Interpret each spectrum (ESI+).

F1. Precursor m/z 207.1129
128.0494 <498> C9H6N+
133.0753 <163> C8H9N2+
134.0838 <179> C8H10N2+•
146.0602 <999> C9H8NO+
147.0636 <138>
148.0391 <129> C8H6NO2+
161.1073 <268> C10H13N2+
178.0491 <139>
179.1182 <213> C10H15N2O+
207.1137 <889> C11H15N2O2+ (precursor)
Interpretation: Ion formula C11H15N2O2+; adduct and structure open. (p = 0.98). Retention 0.8 min.

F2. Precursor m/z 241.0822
80.0492 <86> C5H6N+
108.0422 <136>
123.0537 <87>
134.0591 <150> C8H8NO+
138.0546 <110> C7H8NO2+
150.1019 <147>
151.0505 <999> C7H7N2O2+
177.0672 <95>
179.0445 <289> C8H7N2O3+
194.0928 <123>
Interpretation: Likely formula C10H12N2O5 ([M+H]+, ion C10H13N2O5+). (p = 0.90). Retention 0.5 min.
Possible structures for C10H12N2O5 [M+H]+ (probability): Cc1cn2c(nc1=O)OC1C(O)C(CO)OC12: 47% | something else: 53%

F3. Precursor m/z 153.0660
94.0289 <272> C5H4NO+
110.0827 <32>
118.0524 <35>
133.0748 <49>
136.0388 <999> C7H6NO2+
137.0429 <102>
151.1227 <152>
Interpretation: Likely formula C7H8N2O2 ([M+H]+, ion C7H9N2O2+). (p = 0.95). Retention 0.9 min.
Possible structures for C7H8N2O2 [M+H]+ (probability): N1-Methyl-4-pyridone-3-carboxamide, Cn1ccc(=O)c(C(N)=O)c1: 34% | something else: 66%

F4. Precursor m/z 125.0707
67.0415 <343>
80.0498 <326> C5H6N+
81.0346 <75>
81.0545 <44>
82.0347 <36>
82.0654 <999> C5H8N+
83.0687 <114>
108.0443 <882> C6H6NO+
109.0292 <47>
109.0465 <85>
Interpretation: Ion formula C6H9N2O+; adduct and structure open. Possibly formed in the source. (p = 1.00). Retention 0.6 min.

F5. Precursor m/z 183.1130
107.0604 <131> C6H7N2+
108.0678 <648> C6H8N2+•
109.0757 <999> C6H9N2+
121.0753 <392> C7H9N2+
122.0822 <202>
132.0681 <681> C8H8N2+•
133.0739 <186>
145.0755 <285>
147.0913 <598> C9H11N2+
165.1021 <216> C9H13N2O+
Interpretation: Likely formula C9H14N2O2 ([M+H]+, ion C9H15N2O2+). Likely class: Diazines. (p = 0.98). Retention 1.0 min.

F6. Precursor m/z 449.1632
259.0814 <55> C11H15O7+
347.0945 <999> C12H20NaO10+
348.0972 <131>
449.1624 <596> C17H30NaO12+ (precursor)
Interpretation: Likely formula C17H30O12 ([M+Na]+, ion C17H30NaO12+). (p = 0.98). Retention 1.5 min.
Possible structures for C17H30O12 [M+Na]+ (probability): CC(C)CC(=O)OC1OC(COC2OC(CO)C(O)C(O)C2O)C(O)C(O)C1O: 7% | CCC(C)C(=O)OC1OC(COC2OC(CO)C(O)C(O)C2O)C(O)C(O)C1O: 5% | something else: 88%

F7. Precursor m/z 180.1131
107.0597 <116> C6H7N2+
108.0672 <52>
120.0676 <37>
121.0756 <384> C7H9N2+
122.0831 <167> C7H10N2+•
133.0758 <715> C8H9N2+
134.0796 <62>
135.0916 <999> C8H11N2+
136.0978 <296>
163.0866 <216> C9H11N2O+
Interpretation: Likely formula C9H13N3O ([M+H]+, ion C9H14N3O+). Likely class: Diazines. (p = 0.81). Retention 1.1 min.

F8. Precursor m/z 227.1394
122.0832 <285> C7H10N2+•
133.0746 <135>
135.0907 <341> C8H11N2+
136.0982 <176>
137.1071 <999> C8H13N2+
149.1066 <524> C9H13N2+
161.1073 <180> C10H13N2+
163.1236 <295> C10H15N2+
191.1187 <326>
209.1262 <148>
Interpretation: Likely formula C11H18N2O3 ([M+H]+, ion C11H19N2O3+). Likely class: Diazines. (p = 0.99). Retention 1.4 min.

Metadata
Source given for the study: food metagenome
Acquired on: maXis
Study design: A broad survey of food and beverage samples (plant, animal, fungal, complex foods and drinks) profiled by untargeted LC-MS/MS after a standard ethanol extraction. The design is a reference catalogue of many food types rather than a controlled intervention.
Sample metadata: method: C18 reverse phase UHPLC, ESI positive, Bruker maXis impact HD; material: Licorice; setting: solid material, frozen; food category: food_source_plant; extract: ethanol-water (19:1)
Project: GFOP - Food - Beverage - Data set 1
Accession: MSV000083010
